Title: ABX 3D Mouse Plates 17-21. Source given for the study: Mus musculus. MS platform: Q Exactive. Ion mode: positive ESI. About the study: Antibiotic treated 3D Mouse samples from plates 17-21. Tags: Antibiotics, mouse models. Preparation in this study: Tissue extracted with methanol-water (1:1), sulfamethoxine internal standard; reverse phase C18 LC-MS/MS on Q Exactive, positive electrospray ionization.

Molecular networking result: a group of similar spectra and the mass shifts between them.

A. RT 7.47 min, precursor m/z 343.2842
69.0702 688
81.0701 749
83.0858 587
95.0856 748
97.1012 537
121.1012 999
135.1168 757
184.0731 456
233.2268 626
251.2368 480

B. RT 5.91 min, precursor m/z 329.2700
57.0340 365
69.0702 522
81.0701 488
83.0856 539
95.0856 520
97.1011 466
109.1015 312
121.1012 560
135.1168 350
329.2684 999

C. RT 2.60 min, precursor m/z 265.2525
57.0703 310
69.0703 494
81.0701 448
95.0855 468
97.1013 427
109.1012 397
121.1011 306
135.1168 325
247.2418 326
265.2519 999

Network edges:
A = B +CH2 (14.0143)
B = C +CH4O3 (64.0175)

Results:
B: [M+H]+ of MG 16:1, C19H36O4.
A: Level 3: related to MG 18:1, with -CH2 (-14.0157 Da). Ion C20H39O4+, neutral C20H38O4. Suggests one CH2 fewer (demethylated form or lower homolog). The scaffold is a hypothesis.
C: Composition C18H33O+; not identified further. Class: Fatty Acyls.
